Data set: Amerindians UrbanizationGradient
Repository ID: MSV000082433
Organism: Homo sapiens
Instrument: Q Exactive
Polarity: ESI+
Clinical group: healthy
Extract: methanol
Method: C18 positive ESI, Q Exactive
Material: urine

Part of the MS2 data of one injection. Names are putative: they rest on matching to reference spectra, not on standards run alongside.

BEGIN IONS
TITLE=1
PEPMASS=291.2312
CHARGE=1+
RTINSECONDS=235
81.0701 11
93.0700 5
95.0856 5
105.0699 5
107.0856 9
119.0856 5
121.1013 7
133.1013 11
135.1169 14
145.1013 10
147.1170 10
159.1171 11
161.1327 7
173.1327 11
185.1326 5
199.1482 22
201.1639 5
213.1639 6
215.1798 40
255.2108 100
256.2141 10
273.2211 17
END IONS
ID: Composition C19H31O2+; not identified further. (p = 1.00).
Fragment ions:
81.0701 = C6H9+
93.0700 = C7H9+
95.0856 = C7H11+
105.0699 = C8H9+
107.0856 = C8H11+
119.0856 = C9H11+
121.1013 = C9H13+
133.1013 = C10H13+
135.1169 = C10H15+
145.1013 = C11H13+
147.1170 = C11H15+
159.1171 = C12H15+
161.1327 = C12H17+
173.1327 = C13H17+
201.1639 = C15H21+ (loss of C4H10O2)
213.1639 = C16H21+ (loss of C3H10O2)
215.1798 = C16H23+ (loss of C3H8O2)
255.2108 = C19H27+ (loss of 2 H2O)
273.2211 = C19H29O+ (loss of H2O)

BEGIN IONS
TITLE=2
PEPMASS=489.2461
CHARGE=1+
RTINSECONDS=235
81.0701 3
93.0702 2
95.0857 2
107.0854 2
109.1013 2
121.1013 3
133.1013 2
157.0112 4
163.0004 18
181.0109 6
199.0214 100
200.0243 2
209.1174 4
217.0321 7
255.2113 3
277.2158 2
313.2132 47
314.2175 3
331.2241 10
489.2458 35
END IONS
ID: [M+Na]+ of C25H38O8: Androsterone glucuronide, CC12CCC3C(CCC4CC(OC5OC(C(=O)O)C(O)C(O)C5O)CCC43C)C1CCC2=O, or an isomer much like it. (p = 0.98).
Fragment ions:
157.0112 = C4H6NaO5+
163.0004 = C6H4NaO4+
181.0109 = C6H6NaO5+
199.0214 = C6H8NaO6+
217.0321 = C6H10NaO7+
313.2132 = C19H30NaO2+
331.2241 = C19H32NaO3+
489.2458 = C25H38NaO8+ precursor
Possible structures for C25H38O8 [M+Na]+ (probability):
Androsterone glucuronide, CC12CCC3C(CCC4CC(OC5OC(C(=O)O)C(O)C(O)C5O)CCC43C)C1CCC2=O, p=0.49
5alpha-dihydrotestosterone 17-O-(beta-glucuronate), CC12CCC(=O)CC1CCC1C2CCC2(C)C(OC3OC(C(=O)O)C(O)C(O)C3O)CCC12, p=0.05
something else, p=0.46

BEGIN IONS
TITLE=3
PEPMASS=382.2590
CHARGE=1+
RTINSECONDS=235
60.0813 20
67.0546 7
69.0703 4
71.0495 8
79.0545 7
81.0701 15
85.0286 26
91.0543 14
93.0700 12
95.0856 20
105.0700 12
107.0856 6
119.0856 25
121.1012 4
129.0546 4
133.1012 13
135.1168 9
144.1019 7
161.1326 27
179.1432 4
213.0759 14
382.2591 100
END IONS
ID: acylcarnitine; CAR 14:3;O; C21H35NO5; [M+H]+.
Fragment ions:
60.0813 = C3H10N+
67.0546 = C5H7+
69.0703 = C5H9+
71.0495 = C4H7O+
79.0545 = C6H7+
81.0701 = C6H9+
85.0286 = C4H5O2+
91.0543 = C7H7+
93.0700 = C7H9+
95.0856 = C7H11+
105.0700 = C8H9+
107.0856 = C8H11+
119.0856 = C9H11+
121.1012 = C9H13+
129.0546 = C6H9O3+
133.1012 = C10H13+
135.1168 = C10H15+
144.1019 = C7H14NO2+
161.1326 = C12H17+
179.1432 = C12H19O+
213.0759 = C10H13O5+
382.2591 = C21H36NO5+ precursor

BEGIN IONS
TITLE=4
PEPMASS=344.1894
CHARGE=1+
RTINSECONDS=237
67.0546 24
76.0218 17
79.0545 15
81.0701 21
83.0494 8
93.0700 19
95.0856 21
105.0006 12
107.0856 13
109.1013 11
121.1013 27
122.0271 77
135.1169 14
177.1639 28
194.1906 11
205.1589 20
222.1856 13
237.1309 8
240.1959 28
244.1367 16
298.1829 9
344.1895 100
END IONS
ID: Composition C17H30NO4S+; not identified further. Class: Carboxylic acids and derivatives. (p = 0.93).
Fragment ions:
67.0546 = C5H7+
76.0218 = C2H6NS+
79.0545 = C6H7+
81.0701 = C6H9+
83.0494 = C5H7O+
93.0700 = C7H9+
95.0856 = C7H11+
105.0006 = C3H5O2S+
107.0856 = C8H11+
109.1013 = C8H13+
121.1013 = C9H13+
122.0271 = C3H8NO2S+
135.1169 = C10H15+
177.1639 = C13H21+
194.1906 = C13H24N+
205.1589 = C14H21O+
222.1856 = C14H24NO+
237.1309 = C14H21OS+
240.1959 = C14H26NO2+
244.1367 = C12H22NO2S+
298.1829 = C16H28NO2S+ (loss of CH2O2)
344.1895 = C17H30NO4S+ precursor

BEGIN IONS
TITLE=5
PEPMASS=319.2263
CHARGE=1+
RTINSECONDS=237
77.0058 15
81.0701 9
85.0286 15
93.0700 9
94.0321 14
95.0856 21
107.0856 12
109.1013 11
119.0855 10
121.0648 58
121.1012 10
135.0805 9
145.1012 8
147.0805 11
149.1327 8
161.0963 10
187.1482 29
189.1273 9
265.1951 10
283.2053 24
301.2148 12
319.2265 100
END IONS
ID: Composition C20H31O3+; not identified further. (p = 0.91).
Fragment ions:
81.0701 = C6H9+
85.0286 = C4H5O2+
93.0700 = C7H9+
95.0856 = C7H11+
107.0856 = C8H11+
109.1013 = C8H13+
119.0855 = C9H11+
121.0648 = C8H9O+
121.1012 = C9H13+
135.0805 = C9H11O+
145.1012 = C11H13+
147.0805 = C10H11O+
149.1327 = C11H17+
161.0963 = C11H13O+
187.1482 = C14H19+
189.1273 = C13H17O+
265.1951 = C20H25+ (loss of 3 H2O)
283.2053 = C20H27O+ (loss of 2 H2O)
301.2148 = C20H29O2+ (loss of H2O)
319.2265 = C20H31O3+ precursor

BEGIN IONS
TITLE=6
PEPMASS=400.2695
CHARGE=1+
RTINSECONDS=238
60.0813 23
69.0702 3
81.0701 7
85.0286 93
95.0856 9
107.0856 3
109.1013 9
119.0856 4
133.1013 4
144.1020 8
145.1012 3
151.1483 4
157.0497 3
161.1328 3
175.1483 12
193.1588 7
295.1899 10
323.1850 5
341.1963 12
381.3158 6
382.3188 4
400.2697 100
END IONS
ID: acylcarnitine; CAR 14:2;O2; C21H37NO6; [M+H]+. Only the carbons, unsaturation and extra oxygens of the chain are known.
Fragment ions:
60.0813 = C3H10N+
81.0701 = C6H9+
85.0286 = C4H5O2+
95.0856 = C7H11+
109.1013 = C8H13+
119.0856 = C9H11+
133.1013 = C10H13+
144.1020 = C7H14NO2+
175.1483 = C13H19+
193.1588 = C13H21O+
295.1899 = C17H27O4+
323.1850 = C18H27O5+ (loss of C3H11NO)
341.1963 = C18H29O6+ (loss of C3H9N)
400.2697 = C21H38NO6+ precursor

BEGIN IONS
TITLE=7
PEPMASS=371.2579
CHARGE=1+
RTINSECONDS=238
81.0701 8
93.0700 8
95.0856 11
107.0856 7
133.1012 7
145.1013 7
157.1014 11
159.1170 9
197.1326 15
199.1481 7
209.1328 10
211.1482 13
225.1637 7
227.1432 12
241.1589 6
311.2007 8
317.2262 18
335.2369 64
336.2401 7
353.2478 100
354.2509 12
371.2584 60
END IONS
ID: Composition C24H35O3+; not identified further. (p = 1.00).
Fragment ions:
81.0701 = C6H9+
93.0700 = C7H9+
95.0856 = C7H11+
107.0856 = C8H11+
133.1012 = C10H13+
145.1013 = C11H13+
157.1014 = C12H13+
159.1170 = C12H15+
197.1326 = C15H17+
199.1481 = C15H19+
209.1328 = C16H17+
211.1482 = C16H19+
225.1637 = C17H21+
227.1432 = C16H19O+
241.1589 = C17H21O+
311.2007 = C21H27O2+ (loss of C3H8O)
317.2262 = C24H29+ (loss of 3 H2O)
335.2369 = C24H31O+ (loss of 2 H2O)
353.2478 = C24H33O2+ (loss of H2O)
371.2584 = C24H35O3+ precursor

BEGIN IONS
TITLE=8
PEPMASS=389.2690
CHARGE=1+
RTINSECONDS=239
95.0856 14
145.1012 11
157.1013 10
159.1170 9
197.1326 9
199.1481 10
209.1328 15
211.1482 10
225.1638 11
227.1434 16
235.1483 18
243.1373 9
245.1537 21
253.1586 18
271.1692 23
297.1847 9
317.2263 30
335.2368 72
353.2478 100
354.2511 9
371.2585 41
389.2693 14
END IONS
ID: Composition C24H37O4+; not identified further. (p = 1.00).
Fragment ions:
95.0856 = C7H11+
145.1012 = C11H13+
157.1013 = C12H13+
159.1170 = C12H15+
197.1326 = C15H17+
199.1481 = C15H19+
209.1328 = C16H17+
211.1482 = C16H19+
225.1638 = C17H21+
227.1434 = C16H19O+
243.1373 = C16H19O2+
245.1537 = C16H21O2+
271.1692 = C18H23O2+
317.2263 = C24H29+ (loss of H8O4)
335.2368 = C24H31O+ (loss of 3 H2O)
353.2478 = C24H33O2+ (loss of 2 H2O)
371.2585 = C24H35O3+ (loss of H2O)
389.2693 = C24H37O4+ precursor

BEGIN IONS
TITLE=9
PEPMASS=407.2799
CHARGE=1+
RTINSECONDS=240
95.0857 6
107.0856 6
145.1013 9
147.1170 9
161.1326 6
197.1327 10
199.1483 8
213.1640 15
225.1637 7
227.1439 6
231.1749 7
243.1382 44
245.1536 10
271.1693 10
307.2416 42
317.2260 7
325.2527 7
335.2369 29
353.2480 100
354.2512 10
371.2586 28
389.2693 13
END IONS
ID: [M+H]+ of 3-alpha-7-beta-12-keto (C24H38O5); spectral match. CC(CCC(=O)O)C1CCC2C3C(O)CC4CC(O)CCC4(C)C3CC(=O)C12C.
Fragment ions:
95.0857 = C7H11+
107.0856 = C8H11+
145.1013 = C11H13+
147.1170 = C11H15+
161.1326 = C12H17+
197.1327 = C15H17+
199.1483 = C15H19+
213.1640 = C16H21+
231.1749 = C16H23O+
245.1536 = C16H21O2+
307.2416 = C23H31+
317.2260 = C24H29+ (loss of H10O5)
325.2527 = C23H33O+ (loss of CH6O4)
335.2369 = C24H31O+ (loss of H8O4)
353.2480 = C24H33O2+ (loss of 3 H2O)
371.2586 = C24H35O3+ (loss of 2 H2O)
389.2693 = C24H37O4+ (loss of H2O)

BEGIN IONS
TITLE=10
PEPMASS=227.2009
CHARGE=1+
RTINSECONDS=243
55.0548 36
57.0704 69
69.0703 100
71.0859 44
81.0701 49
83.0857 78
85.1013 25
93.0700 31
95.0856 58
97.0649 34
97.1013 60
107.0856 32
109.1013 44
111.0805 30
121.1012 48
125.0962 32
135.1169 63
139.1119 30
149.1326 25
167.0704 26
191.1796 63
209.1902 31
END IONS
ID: Composition C14H27O2+; not identified further. (p = 1.00).
Fragment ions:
55.0548 = C4H7+
57.0704 = C4H9+
69.0703 = C5H9+
71.0859 = C5H11+
81.0701 = C6H9+
83.0857 = C6H11+
85.1013 = C6H13+
93.0700 = C7H9+
95.0856 = C7H11+
97.0649 = C6H9O+
97.1013 = C7H13+
107.0856 = C8H11+
109.1013 = C8H13+
111.0805 = C7H11O+
121.1012 = C9H13+
125.0962 = C8H13O+
139.1119 = C9H15O+ (loss of C5H12O)
149.1326 = C11H17+ (loss of C3H10O2)
191.1796 = C14H23+ (loss of 2 H2O)
209.1902 = C14H25O+ (loss of H2O)

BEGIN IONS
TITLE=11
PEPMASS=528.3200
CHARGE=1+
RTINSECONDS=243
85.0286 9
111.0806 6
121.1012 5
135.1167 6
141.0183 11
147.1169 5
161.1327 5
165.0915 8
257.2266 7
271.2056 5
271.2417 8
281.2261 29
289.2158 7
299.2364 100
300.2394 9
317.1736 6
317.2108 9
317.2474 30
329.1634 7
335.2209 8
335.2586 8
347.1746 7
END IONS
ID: Likely formula C27H42O9 ([M+NH4]+, ion C27H46NO9+). (p = 0.90).
Fragment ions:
85.0286 = C4H5O2+
111.0806 = C7H11O+
121.1012 = C9H13+
135.1167 = C10H15+
141.0183 = C6H5O4+
147.1169 = C11H15+
161.1327 = C12H17+
165.0915 = C10H13O2+
257.2266 = C19H29+
271.2056 = C19H27O+
271.2417 = C20H31+
281.2261 = C21H29+
289.2158 = C19H29O2+
299.2364 = C21H31O+
317.2108 = C20H29O3+
317.2474 = C21H33O2+
335.2209 = C20H31O4+
335.2586 = C21H35O3+

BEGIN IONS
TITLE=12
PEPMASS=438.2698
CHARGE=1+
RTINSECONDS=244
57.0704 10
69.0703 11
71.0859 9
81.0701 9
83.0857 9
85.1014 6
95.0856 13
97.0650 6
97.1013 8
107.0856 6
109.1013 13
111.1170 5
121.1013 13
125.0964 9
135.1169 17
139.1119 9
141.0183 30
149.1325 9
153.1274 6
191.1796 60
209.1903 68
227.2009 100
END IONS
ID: Likely formula C20H36O9 ([M+NH4]+, ion C20H40NO9+). (p = 0.99).
Fragment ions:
57.0704 = C4H9+
69.0703 = C5H9+
71.0859 = C5H11+
81.0701 = C6H9+
83.0857 = C6H11+
85.1014 = C6H13+
95.0856 = C7H11+
97.0650 = C6H9O+
97.1013 = C7H13+
107.0856 = C8H11+
109.1013 = C8H13+
111.1170 = C8H15+
121.1013 = C9H13+
125.0964 = C8H13O+
135.1169 = C10H15+
139.1119 = C9H15O+
141.0183 = C6H5O4+
149.1325 = C11H17+
153.1274 = C10H17O+
191.1796 = C14H23+
209.1903 = C14H25O+
227.2009 = C14H27O2+
